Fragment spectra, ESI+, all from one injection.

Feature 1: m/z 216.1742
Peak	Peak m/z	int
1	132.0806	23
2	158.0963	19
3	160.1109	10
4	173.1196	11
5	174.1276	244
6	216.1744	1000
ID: The ion is C15H22N+. (p = 1.00). Retention time: 17.8 min.
Fragment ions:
  m/z 132.0806 C9H10N+ loss of C6H12
  m/z 158.0963 C11H12N+ loss of C4H10
  m/z 160.1109 C11H14N+ loss of C4H8
  m/z 174.1276 C12H16N+ loss of C3H6
  m/z 216.1744 C15H22N+ precursor

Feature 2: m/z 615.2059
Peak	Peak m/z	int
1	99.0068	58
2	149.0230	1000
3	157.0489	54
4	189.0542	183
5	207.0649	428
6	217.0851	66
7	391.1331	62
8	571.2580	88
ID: No annotation. Retention time: 17.7 min.

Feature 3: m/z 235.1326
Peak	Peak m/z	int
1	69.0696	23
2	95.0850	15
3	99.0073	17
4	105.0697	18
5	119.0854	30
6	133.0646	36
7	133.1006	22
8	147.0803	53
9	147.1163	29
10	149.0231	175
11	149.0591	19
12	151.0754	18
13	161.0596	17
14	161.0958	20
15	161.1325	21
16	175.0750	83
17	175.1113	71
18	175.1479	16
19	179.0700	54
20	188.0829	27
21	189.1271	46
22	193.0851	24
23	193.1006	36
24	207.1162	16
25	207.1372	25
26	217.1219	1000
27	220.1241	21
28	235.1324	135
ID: Ion C14H19O3+, likely [M+H]+ of C14H18O3; structure open. (p = 0.85). Retention time: 18.0 min.
Fragment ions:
  m/z 147.0803 C10H11O+ loss of C4H8O2
  m/z 149.0231 C8H5O3+ loss of C6H14
  m/z 175.0750 C11H11O2+ loss of C3H8O
  m/z 175.1113 C12H15O+ loss of C2H4O2
  m/z 179.0700 C10H11O3+ loss of C4H8
  m/z 189.1271 C13H17O+ loss of CH2O2
  m/z 217.1219 C14H17O2+ loss of H2O
  m/z 235.1324 C14H19O3+ precursor

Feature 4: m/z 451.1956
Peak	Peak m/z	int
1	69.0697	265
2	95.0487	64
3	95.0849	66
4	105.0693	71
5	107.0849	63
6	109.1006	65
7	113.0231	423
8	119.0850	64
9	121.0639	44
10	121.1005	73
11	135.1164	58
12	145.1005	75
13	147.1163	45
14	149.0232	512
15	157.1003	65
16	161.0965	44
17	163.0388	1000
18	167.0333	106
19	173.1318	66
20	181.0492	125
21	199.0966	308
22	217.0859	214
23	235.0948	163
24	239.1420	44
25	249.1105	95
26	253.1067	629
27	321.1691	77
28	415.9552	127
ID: The ion is C23H31O9+. Likely class: Benzene and substituted derivatives. (p = 0.94). Retention time: 18.0 min.
Fragment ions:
  m/z 69.0697 C5H9+
  m/z 95.0487 C6H7O+
  m/z 95.0849 C7H11+
  m/z 105.0693 C8H9+
  m/z 107.0849 C8H11+
  m/z 109.1006 C8H13+
  m/z 113.0231 C5H5O3+
  m/z 119.0850 C9H11+
  m/z 121.0639 C8H9O+
  m/z 121.1005 C9H13+
  m/z 135.1164 C10H15+
  m/z 145.1005 C11H13+
  m/z 147.1163 C11H15+
  m/z 149.0232 C8H5O3+
  m/z 157.1003 C12H13+
  m/z 161.0965 C11H13O+
  m/z 163.0388 C9H7O3+
  m/z 167.0333 C8H7O4+
  m/z 173.1318 C13H17+
  m/z 181.0492 C9H9O4+
  m/z 199.0966 C10H15O4+
  m/z 217.0859 C13H13O3+
  m/z 239.1420 C17H19O+
  m/z 253.1067 C13H17O5+
  m/z 321.1691 C18H25O5+

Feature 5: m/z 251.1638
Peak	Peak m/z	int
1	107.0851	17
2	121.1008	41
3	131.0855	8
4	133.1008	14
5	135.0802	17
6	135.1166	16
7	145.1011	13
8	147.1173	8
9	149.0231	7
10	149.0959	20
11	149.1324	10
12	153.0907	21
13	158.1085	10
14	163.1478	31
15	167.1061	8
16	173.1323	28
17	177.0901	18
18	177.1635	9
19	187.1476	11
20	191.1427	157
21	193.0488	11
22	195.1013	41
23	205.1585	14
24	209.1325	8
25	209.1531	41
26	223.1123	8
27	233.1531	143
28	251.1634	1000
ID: Ion C15H23O3+, likely [M+H]+ of C15H22O3; structure open. (p = 0.94). Retention time: 17.6 min.
Fragment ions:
  m/z 107.0851 C8H11+
  m/z 121.1008 C9H13+
  m/z 131.0855 C10H11+
  m/z 133.1008 C10H13+
  m/z 135.0802 C9H11O+
  m/z 135.1166 C10H15+
  m/z 145.1011 C11H13+
  m/z 147.1173 C11H15+
  m/z 149.0959 C10H13O+
  m/z 149.1324 C11H17+
  m/z 153.0907 C9H13O2+ loss of C6H10O
  m/z 163.1478 C12H19+ loss of C3H4O3
  m/z 167.1061 C10H15O2+ loss of C5H8O
  m/z 173.1323 C13H17+ loss of C2H6O3
  m/z 177.0901 C11H13O2+ loss of C4H10O
  m/z 177.1635 C13H21+ loss of C2H2O3
  m/z 187.1476 C14H19+ loss of CH2O2 + H2O
  m/z 191.1427 C13H19O+ loss of C2H4O2
  m/z 195.1013 C11H15O3+ loss of C4H8
  m/z 205.1585 C14H21O+ loss of CH2O2
  m/z 209.1531 C13H21O2+ loss of C2H2O
  m/z 233.1531 C15H21O2+ loss of H2O
  m/z 251.1634 C15H23O3+ precursor

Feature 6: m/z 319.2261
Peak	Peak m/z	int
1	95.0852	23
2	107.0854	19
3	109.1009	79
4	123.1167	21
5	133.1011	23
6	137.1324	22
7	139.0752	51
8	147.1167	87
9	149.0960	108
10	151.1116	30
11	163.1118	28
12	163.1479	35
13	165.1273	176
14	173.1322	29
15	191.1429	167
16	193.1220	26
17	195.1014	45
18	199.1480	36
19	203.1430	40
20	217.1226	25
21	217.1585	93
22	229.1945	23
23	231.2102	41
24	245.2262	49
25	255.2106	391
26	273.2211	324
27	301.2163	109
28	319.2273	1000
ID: Ion C20H31O3+, likely [M+H]+ of C20H30O3; structure open. Likely class: Prenol lipids. (p = 0.95). Retention time: 18.6 min.
Fragment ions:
  m/z 95.0852 C7H11+
  m/z 107.0854 C8H11+
  m/z 109.1009 C8H13+
  m/z 123.1167 C9H15+
  m/z 133.1011 C10H13+
  m/z 137.1324 C10H17+
  m/z 139.0752 C8H11O2+
  m/z 147.1167 C11H15+
  m/z 149.0960 C10H13O+
  m/z 151.1116 C10H15O+
  m/z 163.1118 C11H15O+
  m/z 163.1479 C12H19+
  m/z 165.1273 C11H17O+
  m/z 173.1322 C13H17+
  m/z 191.1429 C13H19O+
  m/z 193.1220 C12H17O2+
  m/z 195.1014 C11H15O3+
  m/z 199.1480 C15H19+
  m/z 203.1430 C14H19O+
  m/z 217.1226 C14H17O2+
  m/z 217.1585 C15H21O+
  m/z 229.1945 C17H25+ loss of C3H6O3
  m/z 231.2102 C17H27+ loss of C3H4O3
  m/z 245.2262 C18H29+ loss of C2H2O3
  m/z 255.2106 C19H27+ loss of CH2O2 + H2O
  m/z 273.2211 C19H29O+ loss of CH2O2
  m/z 301.2163 C20H29O2+ loss of H2O
  m/z 319.2273 C20H31O3+ precursor

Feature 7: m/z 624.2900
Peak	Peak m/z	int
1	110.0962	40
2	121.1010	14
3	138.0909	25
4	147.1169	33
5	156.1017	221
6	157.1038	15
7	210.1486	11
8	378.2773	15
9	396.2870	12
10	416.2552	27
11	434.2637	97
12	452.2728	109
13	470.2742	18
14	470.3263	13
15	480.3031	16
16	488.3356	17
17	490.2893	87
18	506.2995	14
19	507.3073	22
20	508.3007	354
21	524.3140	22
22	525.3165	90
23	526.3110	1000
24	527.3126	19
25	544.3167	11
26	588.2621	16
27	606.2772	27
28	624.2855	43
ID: No annotation. Retention time: 18.1 min.

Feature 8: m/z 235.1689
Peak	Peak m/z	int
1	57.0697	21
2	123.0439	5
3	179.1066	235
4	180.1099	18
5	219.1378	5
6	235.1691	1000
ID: [M+H]+ of C15H22O2: 3,5-Ditert-butyl-4-hydroxybenzaldehyde, CC(C)(C)c1cc(C=O)cc(C(C)(C)C)c1O. (p = 0.91). Retention time: 18.5 min.
Candidates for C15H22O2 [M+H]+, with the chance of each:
  3,5-Ditert-butyl-4-hydroxybenzaldehyde, CC(C)(C)c1cc(C=O)cc(C(C)(C)C)c1O, p=0.91
  3,5-Di-tert-butylsalicylaldehyde, CC(C)(C)c1cc(C=O)c(O)c(C(C)(C)C)c1, p=0.05
  none of these, p=0.04
Fragment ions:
  m/z 57.0697 C4H9+
  m/z 179.1066 C11H15O2+ loss of C4H8
  m/z 235.1691 C15H23O2+ precursor

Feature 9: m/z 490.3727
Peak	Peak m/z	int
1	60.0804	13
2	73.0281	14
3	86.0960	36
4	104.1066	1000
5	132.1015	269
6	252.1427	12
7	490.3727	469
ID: The ion is C26H52NO7+. (p = 0.99). Retention time: 17.8 min.
Fragment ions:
  m/z 104.1066 C5H14NO+
  m/z 132.1015 C6H14NO2+
  m/z 490.3727 C26H52NO7+ precursor

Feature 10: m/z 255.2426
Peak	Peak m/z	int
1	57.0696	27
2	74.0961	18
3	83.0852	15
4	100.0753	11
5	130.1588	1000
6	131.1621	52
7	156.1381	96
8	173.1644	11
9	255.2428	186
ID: Ion C15H31N2O+, likely [M+H]+ of C15H30N2O; structure open. (p = 0.99). Retention time: 18.4 min.
Candidates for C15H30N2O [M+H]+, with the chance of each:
  1,1-dibutyl-3-cyclohexylurea, CCCCN(CCCC)C(=O)NC1CCCCC1, p=0.32
  3-cyclohexyl-1,1-bis(2-methylpropyl)urea, CC(C)CN(CC(C)C)C(=O)NC1CCCCC1, p=0.17
  none of these, p=0.51
Fragment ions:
  m/z 130.1588 C8H20N+
  m/z 156.1381 C9H18NO+ loss of C6H13N
  m/z 255.2428 C15H31N2O+ precursor

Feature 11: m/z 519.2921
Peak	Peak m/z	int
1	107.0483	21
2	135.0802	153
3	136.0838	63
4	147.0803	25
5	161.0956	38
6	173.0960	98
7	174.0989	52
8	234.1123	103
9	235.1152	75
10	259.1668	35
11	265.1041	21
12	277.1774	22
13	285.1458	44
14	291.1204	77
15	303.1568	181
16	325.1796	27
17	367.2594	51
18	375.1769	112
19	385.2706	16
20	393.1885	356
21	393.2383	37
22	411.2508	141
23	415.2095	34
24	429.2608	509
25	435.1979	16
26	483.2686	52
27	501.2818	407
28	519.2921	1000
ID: Ion C27H44NaO8+, likely [M+Na]+ of C27H44O8; structure open. (p = 0.97). Retention time: 18.4 min.
Fragment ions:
  m/z 107.0483 C7H7O+
  m/z 135.0802 C9H11O+
  m/z 147.0803 C10H11O+
  m/z 161.0956 C11H13O+
  m/z 173.0960 C12H13O+
  m/z 259.1668 C15H24NaO2+
  m/z 265.1041 C12H18NaO5+
  m/z 277.1774 C15H26NaO3+
  m/z 285.1458 C16H22NaO3+
  m/z 291.1204 C14H20NaO5+
  m/z 303.1568 C16H24NaO4+
  m/z 367.2594 C23H36NaO2+
  m/z 375.1769 C19H28NaO6+
  m/z 393.1885 C19H30NaO7+
  m/z 429.2608 C24H38NaO5+ loss of C3H6O3
  m/z 501.2818 C27H42NaO7+ loss of H2O
  m/z 519.2921 C27H44NaO8+ precursor

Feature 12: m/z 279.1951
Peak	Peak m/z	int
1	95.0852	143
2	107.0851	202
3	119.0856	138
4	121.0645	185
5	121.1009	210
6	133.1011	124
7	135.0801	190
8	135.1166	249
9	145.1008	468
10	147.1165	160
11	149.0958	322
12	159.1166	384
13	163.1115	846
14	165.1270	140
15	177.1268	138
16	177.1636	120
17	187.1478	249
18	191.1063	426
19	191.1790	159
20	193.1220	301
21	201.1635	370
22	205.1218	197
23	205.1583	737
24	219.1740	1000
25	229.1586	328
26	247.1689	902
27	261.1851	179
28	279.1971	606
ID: The ion is C17H27O3+. (p = 1.00). Retention time: 18.0 min.
Fragment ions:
  m/z 95.0852 C7H11+
  m/z 107.0851 C8H11+
  m/z 119.0856 C9H11+
  m/z 121.0645 C8H9O+
  m/z 121.1009 C9H13+
  m/z 133.1011 C10H13+
  m/z 135.0801 C9H11O+
  m/z 135.1166 C10H15+
  m/z 145.1008 C11H13+
  m/z 147.1165 C11H15+
  m/z 149.0958 C10H13O+
  m/z 159.1166 C12H15+
  m/z 163.1115 C11H15O+
  m/z 165.1270 C11H17O+
  m/z 177.1268 C12H17O+
  m/z 177.1636 C13H21+
  m/z 187.1478 C14H19+ loss of C3H8O3
  m/z 191.1063 C12H15O2+ loss of C5H12O
  m/z 191.1790 C14H23+ loss of C3H4O3
  m/z 193.1220 C12H17O2+ loss of C5H10O
  m/z 201.1635 C15H21+ loss of C2H6O3
  m/z 205.1218 C13H17O2+ loss of C4H10O
  m/z 205.1583 C14H21O+ loss of C3H6O2
  m/z 219.1740 C15H23O+ loss of C2H4O2
  m/z 229.1586 C16H21O+ loss of CH6O2
  m/z 247.1689 C16H23O2+ loss of CH4O
  m/z 261.1851 C17H25O2+ loss of H2O
  m/z 279.1971 C17H27O3+ precursor

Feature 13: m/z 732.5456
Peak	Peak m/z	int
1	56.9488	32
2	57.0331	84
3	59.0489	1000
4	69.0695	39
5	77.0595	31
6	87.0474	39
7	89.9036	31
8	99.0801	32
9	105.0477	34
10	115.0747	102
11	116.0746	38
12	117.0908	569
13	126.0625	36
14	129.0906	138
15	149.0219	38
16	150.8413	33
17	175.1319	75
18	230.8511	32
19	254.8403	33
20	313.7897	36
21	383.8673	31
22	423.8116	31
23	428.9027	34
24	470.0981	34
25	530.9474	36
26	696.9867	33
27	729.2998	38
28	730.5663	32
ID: [M+NH4]+ of C36H74O13: PPG (12), CC(O)COC(C)COC(C)COC(C)COC(C)COC(C)COC(C)COC(C)COC(C)COC(C)COC(C)COC(C)CO. (p = 0.90). Retention time: 17.5 min.
Candidates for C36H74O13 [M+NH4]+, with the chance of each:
  PPG (12), CC(O)COC(C)COC(C)COC(C)COC(C)COC(C)COC(C)COC(C)COC(C)COC(C)COC(C)COC(C)CO, p=0.90
  none of these, p=0.10
Fragment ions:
  m/z 57.0331 C3H5O+
  m/z 59.0489 C3H7O+
  m/z 115.0747 C6H11O2+
  m/z 117.0908 C6H13O2+
  m/z 129.0906 C7H13O2+
  m/z 175.1319 C9H19O3+

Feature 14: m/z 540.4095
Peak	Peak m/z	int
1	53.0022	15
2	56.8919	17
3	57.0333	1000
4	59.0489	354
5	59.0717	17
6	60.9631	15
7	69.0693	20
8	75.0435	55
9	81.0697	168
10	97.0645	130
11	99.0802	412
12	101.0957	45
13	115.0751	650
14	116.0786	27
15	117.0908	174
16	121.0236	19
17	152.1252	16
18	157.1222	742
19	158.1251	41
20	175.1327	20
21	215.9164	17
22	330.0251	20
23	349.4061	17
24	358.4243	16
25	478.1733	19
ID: Ion C27H58NO9+, likely [M+NH4]+ of C27H54O9; structure open. (p = 0.90). Retention time: 17.8 min.
Candidates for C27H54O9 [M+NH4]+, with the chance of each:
  C=CCOCC(C)OCC(C)OCC(C)OCC(C)OCC(C)OCC(C)OCC(C)OCC(C)O (in silico), p=0.19
  C=CCOC(C)COC(C)COC(C)COC(C)COC(C)COC(C)COC(C)COC(C)CO (in silico), p=0.03
  none of these, p=0.78
Fragment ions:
  m/z 57.0333 C3H5O+
  m/z 59.0489 C3H7O+
  m/z 75.0435 C3H7O2+
  m/z 81.0697 C6H9+
  m/z 97.0645 C6H9O+
  m/z 99.0802 C6H11O+
  m/z 101.0957 C6H13O+
  m/z 115.0751 C6H11O2+
  m/z 117.0908 C6H13O2+
  m/z 157.1222 C9H17O2+

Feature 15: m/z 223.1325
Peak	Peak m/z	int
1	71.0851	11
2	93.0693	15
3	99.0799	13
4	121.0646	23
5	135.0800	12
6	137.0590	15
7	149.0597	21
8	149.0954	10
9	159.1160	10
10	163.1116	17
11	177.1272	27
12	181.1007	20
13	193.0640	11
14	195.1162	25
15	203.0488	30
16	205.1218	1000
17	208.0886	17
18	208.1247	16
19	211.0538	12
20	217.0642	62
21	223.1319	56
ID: Ion C13H19O3+, likely [M+H]+ of C13H18O3; structure open. (p = 0.86). Retention time: 17.7 min.
Fragment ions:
  m/z 205.1218 C13H17O2+ loss of H2O
  m/z 223.1319 C13H19O3+ precursor

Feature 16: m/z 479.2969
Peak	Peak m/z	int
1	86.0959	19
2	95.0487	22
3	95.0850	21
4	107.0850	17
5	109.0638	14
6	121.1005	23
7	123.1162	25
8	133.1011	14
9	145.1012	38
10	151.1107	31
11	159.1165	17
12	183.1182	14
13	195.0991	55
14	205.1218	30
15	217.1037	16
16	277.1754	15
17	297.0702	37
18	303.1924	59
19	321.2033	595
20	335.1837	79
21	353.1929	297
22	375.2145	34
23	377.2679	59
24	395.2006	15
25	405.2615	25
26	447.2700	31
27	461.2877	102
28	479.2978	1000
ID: Ion C25H44NaO7+, likely [M+Na]+ of C25H44O7; structure open. (p = 0.95). Retention time: 18.2 min.
Fragment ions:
  m/z 123.1162 C9H15+
  m/z 145.1012 C11H13+
  m/z 151.1107 C10H15O+
  m/z 195.0991 C9H16NaO3+
  m/z 205.1218 C13H17O2+
  m/z 303.1924 C17H28NaO3+
  m/z 321.2033 C17H30NaO4+
  m/z 353.1929 C17H30NaO6+
  m/z 377.2679 C23H37O4+
  m/z 447.2700 C24H40NaO6+ loss of CH4O
  m/z 461.2877 C25H42NaO6+ loss of H2O
  m/z 479.2978 C25H44NaO7+ precursor

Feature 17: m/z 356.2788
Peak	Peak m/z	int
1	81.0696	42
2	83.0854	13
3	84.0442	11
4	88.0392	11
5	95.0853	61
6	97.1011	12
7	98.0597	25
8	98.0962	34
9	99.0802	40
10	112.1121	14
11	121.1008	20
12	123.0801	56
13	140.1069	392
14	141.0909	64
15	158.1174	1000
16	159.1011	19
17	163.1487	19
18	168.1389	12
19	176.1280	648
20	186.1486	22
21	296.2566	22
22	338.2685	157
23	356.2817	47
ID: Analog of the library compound (CC(C)CC1NC(=O)CCCCCCCC(C)OC(=O)CC1O); mass difference +28.0313, +C2H4. So [M+H]+ of C20H37NO4. The formula is firmer than the structure. Retention time: 17.6 min.
Fragment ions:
  m/z 112.1121 C7H14N+
  m/z 123.0801 C8H11O+
  m/z 140.1069 C8H14NO+
  m/z 158.1174 C8H16NO2+
  m/z 163.1487 C12H19+
  m/z 176.1280 C8H18NO3+
  m/z 186.1486 C10H20NO2+
  m/z 338.2685 C20H36NO3+ loss of H2O
  m/z 356.2817 C20H38NO4+ precursor

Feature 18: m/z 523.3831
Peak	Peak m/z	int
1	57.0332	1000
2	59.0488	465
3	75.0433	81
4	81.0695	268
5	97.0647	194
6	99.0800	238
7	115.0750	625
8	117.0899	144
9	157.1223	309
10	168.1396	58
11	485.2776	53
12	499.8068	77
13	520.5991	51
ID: Ion C27H55O9+, likely [M+H]+ of C27H54O9; structure open. (p = 0.92). Retention time: 17.7 min.
Candidates, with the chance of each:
  PPG (9), CC(O)COC(C)COC(C)COC(C)COC(C)COC(C)COC(C)COC(C)COC(C)CO as [M+H-H2O]+, p=0.16
  C=CCOCC(C)OCC(C)OCC(C)OCC(C)OCC(C)OCC(C)OCC(C)OCC(C)O as [M+H]+ (in silico), p=0.14
  C=CCOC(C)COC(C)COC(C)COC(C)COC(C)COC(C)COC(C)COC(C)CO as [M+H]+ (in silico), p=0.03
  none of these, p=0.67
Fragment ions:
  m/z 57.0332 C3H5O+
  m/z 59.0488 C3H7O+
  m/z 75.0433 C3H7O2+
  m/z 81.0695 C6H9+
  m/z 97.0647 C6H9O+
  m/z 99.0800 C6H11O+
  m/z 115.0750 C6H11O2+
  m/z 117.0899 C6H13O2+
  m/z 157.1223 C9H17O2+

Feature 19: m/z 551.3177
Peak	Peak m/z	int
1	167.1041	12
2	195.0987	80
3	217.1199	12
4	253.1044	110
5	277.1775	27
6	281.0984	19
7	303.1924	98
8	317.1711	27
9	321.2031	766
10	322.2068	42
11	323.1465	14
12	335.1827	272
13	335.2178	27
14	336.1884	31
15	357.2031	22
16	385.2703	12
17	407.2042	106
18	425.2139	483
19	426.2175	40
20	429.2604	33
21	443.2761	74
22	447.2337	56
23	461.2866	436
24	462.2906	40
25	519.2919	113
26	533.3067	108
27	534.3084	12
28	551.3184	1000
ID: Ion C28H48NaO9+, likely [M+Na]+ of C28H48O9; structure open. (p = 0.99). Retention time: 18.2 min.
Fragment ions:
  m/z 195.0987 C9H16NaO3+
  m/z 253.1044 C11H18NaO5+
  m/z 303.1924 C17H28NaO3+
  m/z 321.2031 C17H30NaO4+
  m/z 335.1827 C17H28NaO5+
  m/z 407.2042 C20H32NaO7+
  m/z 425.2139 C20H34NaO8+
  m/z 429.2604 C24H38NaO5+
  m/z 443.2761 C25H40NaO5+
  m/z 447.2337 C23H36NaO7+
  m/z 461.2866 C25H42NaO6+ loss of C3H6O3
  m/z 519.2919 C27H44NaO8+ loss of CH4O
  m/z 533.3067 C28H46NaO8+ loss of H2O
  m/z 551.3184 C28H48NaO9+ precursor

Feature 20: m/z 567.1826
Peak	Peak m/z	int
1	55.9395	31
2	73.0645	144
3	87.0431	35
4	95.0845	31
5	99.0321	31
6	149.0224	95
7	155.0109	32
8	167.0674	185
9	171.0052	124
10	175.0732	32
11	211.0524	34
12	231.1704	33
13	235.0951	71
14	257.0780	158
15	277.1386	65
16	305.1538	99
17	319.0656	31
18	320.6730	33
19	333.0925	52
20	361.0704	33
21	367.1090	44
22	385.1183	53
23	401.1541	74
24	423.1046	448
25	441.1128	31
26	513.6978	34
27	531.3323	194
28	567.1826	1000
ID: Ion C28H32NaO11+, likely [M+Na]+ of C28H32O11; structure open. (p = 0.92). Retention time: 18.3 min.
Fragment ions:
  m/z 73.0645 C4H9O+
  m/z 87.0431 C4H7O2+
  m/z 95.0845 C7H11+
  m/z 149.0224 C8H5O3+
  m/z 167.0674 C7H12NaO3+
  m/z 175.0732 C9H12NaO2+
  m/z 235.0951 C13H15O4+
  m/z 257.0780 C13H14NaO4+
  m/z 305.1538 C21H21O2+
  m/z 319.0656 C12H15O10+
  m/z 423.1046 C21H20NaO8+
  m/z 567.1826 C28H32NaO11+ precursor

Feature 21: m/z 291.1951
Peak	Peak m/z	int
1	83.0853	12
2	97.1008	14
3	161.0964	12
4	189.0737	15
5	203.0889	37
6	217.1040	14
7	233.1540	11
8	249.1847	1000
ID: The ion is C18H27O3+. (p = 0.98). Retention time: 18.0 min.
Fragment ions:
  m/z 249.1847 C16H25O2+ loss of C2H2O

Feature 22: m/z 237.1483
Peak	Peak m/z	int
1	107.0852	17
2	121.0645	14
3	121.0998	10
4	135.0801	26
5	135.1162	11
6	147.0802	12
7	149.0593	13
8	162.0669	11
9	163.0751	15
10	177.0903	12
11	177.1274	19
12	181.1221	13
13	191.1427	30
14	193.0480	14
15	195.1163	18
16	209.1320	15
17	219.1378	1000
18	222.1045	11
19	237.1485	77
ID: Ion C14H21O3+, likely [M+H]+ of C14H20O3; structure open. (p = 0.95). Retention time: 18.3 min.
Fragment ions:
  m/z 219.1378 C14H19O2+ loss of H2O
  m/z 237.1485 C14H21O3+ precursor

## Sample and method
Source given for the study: environmental samples
MS platform: Q Exactive
Preparation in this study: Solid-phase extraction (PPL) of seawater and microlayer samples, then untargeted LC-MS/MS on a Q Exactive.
Sample: setting: seaspray mesocosm; extract: solid-phase extraction (PPL); material: dissolved organic matter
Title: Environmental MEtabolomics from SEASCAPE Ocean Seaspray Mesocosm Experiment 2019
